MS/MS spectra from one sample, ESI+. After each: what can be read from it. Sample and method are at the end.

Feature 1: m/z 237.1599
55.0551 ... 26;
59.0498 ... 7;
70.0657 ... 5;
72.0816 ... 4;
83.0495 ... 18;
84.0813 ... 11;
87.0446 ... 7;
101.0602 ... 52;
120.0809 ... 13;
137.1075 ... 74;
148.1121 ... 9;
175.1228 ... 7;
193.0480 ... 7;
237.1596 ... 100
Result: Peaks explained: 137.1075 C8H13N2+, 101.0602 C5H9O2+, 55.0551 C4H7+. Ion formula C13H21N2O2+; adduct and structure open. Estimated probability 0.98. Eluted at 0.7 min.

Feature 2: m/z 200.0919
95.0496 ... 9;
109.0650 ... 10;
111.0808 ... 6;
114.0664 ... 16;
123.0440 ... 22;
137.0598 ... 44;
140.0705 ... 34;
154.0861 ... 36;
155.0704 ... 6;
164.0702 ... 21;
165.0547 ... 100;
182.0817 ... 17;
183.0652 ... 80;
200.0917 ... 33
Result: Assigned ions: 183.0652 C9H11O4+, 165.0547 C9H9O3+, 154.0861 C8H12NO2+, 140.0705 C7H10NO2+, 137.0598 C8H9O2+, 123.0440 C7H7O2+. Ion formula C9H14NO4+; adduct and structure open. Estimated probability 0.99. Eluted at 0.7 min.

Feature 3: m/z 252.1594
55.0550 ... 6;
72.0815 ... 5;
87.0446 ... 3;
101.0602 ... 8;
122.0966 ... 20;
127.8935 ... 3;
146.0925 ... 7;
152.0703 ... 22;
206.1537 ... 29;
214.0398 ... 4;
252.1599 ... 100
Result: Peaks explained: 206.1537 C13H20NO+, 152.0703 C8H10NO2+, 122.0966 C8H12N+, 101.0602 C5H9O2+. Ion formula C14H22NO3+; adduct and structure open. Estimated probability 1.00. Eluted at 0.7 min.

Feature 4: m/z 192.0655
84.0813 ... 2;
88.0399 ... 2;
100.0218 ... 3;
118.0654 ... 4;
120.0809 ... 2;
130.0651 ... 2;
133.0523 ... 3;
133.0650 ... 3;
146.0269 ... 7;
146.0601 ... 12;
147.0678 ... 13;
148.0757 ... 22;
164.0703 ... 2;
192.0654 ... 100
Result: Fragments: 148.0757 C9H10NO+, 146.0601 C9H8NO+, 133.0650 C9H9O+, 118.0654 C8H8N+. Ion formula C10H10NO3+; adduct and structure open. Estimated probability 0.99. Eluted at 0.8 min.

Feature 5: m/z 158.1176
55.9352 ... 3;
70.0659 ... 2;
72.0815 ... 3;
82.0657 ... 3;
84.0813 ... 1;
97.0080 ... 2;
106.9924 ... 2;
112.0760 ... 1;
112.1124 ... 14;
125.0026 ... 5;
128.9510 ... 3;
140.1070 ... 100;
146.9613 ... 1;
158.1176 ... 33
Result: Fragments: 140.1070 C8H14NO+, 112.1124 C7H14N+. Ion formula C8H16NO2+; adduct and structure open. Estimated probability 1.00. Eluted at 0.9 min.

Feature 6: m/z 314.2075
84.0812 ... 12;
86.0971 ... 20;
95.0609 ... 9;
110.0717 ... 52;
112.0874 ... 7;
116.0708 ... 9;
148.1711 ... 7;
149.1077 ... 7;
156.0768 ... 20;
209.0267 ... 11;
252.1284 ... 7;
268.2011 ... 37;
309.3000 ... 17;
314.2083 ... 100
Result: Peaks explained: 156.0768 C6H10N3O2+, 110.0717 C5H8N3+, 86.0971 C5H12N+. Ion formula C15H28N3O4+; adduct and structure open. Estimated probability 0.99. Eluted at 0.9 min.

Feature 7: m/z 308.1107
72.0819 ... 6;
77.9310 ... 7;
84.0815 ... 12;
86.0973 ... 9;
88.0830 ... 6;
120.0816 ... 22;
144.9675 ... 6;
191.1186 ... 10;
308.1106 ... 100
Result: Unassigned. Eluted at 0.9 min.

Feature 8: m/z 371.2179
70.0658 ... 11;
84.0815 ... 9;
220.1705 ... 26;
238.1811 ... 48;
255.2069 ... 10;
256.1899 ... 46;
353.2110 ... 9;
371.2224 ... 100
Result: Not annotated. Eluted at 1.0 min.

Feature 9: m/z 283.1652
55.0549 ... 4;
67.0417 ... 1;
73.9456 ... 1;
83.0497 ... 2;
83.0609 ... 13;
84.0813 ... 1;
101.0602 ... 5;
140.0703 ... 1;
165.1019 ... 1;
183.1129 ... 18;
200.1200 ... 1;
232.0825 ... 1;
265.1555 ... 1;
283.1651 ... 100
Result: Main product ions: 183.1129 C9H15N2O2+, 101.0602 C5H9O2+, 83.0609 C4H7N2+, 55.0549 C4H7+. Ion formula probably C14H23N2O4+. Estimated probability 0.62. Eluted at 1.0 min.
Chance of each structure for C14H23N2O4 [M]+: Cc1n(CCCCC(=O)O)cc[n+]1CCCCC(=O)O (in silico) 0.16; other 0.84

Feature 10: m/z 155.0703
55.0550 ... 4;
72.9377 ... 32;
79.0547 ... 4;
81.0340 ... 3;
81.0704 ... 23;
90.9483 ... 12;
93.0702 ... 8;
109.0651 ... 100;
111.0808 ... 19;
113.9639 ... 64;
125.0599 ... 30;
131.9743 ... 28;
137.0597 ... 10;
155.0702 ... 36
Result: Ion formula C8H11O3+; adduct and structure open. Estimated probability 0.99. Eluted at 1.1 min.

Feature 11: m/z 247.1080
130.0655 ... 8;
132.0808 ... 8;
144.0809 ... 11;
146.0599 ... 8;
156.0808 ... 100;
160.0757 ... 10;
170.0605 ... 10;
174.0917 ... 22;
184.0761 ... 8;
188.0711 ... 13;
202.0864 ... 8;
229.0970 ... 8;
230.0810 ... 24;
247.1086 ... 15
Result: Assigned ions: 230.0810 C13H12NO3+, 188.0711 C11H10NO2+, 174.0917 C11H12NO+, 170.0605 C11H8NO+, 156.0808 C11H10N+, 144.0809 C10H10N+. Ion C13H15N2O3+, likely [M+H]+ of C13H14N2O3; structure open. Estimated probability 0.94. Eluted at 1.3 min.
Chance of each structure for C13H14N2O3 [M+H]+: O=C(O)C1Cc2c([nH]c3ccccc23)C(CO)N1 0.43; 2-amino-5-(1H-indol-3-yl)-4-oxopentanoic acid, NC(CC(=O)Cc1c[nH]c2ccccc12)C(=O)O 0.04; other 0.53

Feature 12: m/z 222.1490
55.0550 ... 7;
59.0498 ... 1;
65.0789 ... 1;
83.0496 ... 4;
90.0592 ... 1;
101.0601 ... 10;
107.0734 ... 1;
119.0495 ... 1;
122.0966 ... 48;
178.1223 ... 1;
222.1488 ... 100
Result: Main product ions: 122.0966 C8H12N+, 101.0601 C5H9O2+. Ion formula C13H20NO2+; adduct and structure open. Estimated probability 1.00. Eluted at 1.3 min.
Chance of each structure for C13H20NO2 [M]+: Cc1cc(C)[n+](CCCCC(=O)O)c(C)c1 (in silico) 0.14; other 0.86

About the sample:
Species: Homo sapiens
Instrument: Q Exactive
Method: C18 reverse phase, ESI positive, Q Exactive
Material: feces
Extract: methanol-water (1:1)
Time: visit T3
Clinical group: rheumatoid arthritis
Treatment: anti-inflammatory diet
Project: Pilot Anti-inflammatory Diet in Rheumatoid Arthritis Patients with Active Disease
Tags: rheumatoid arthritis, diet
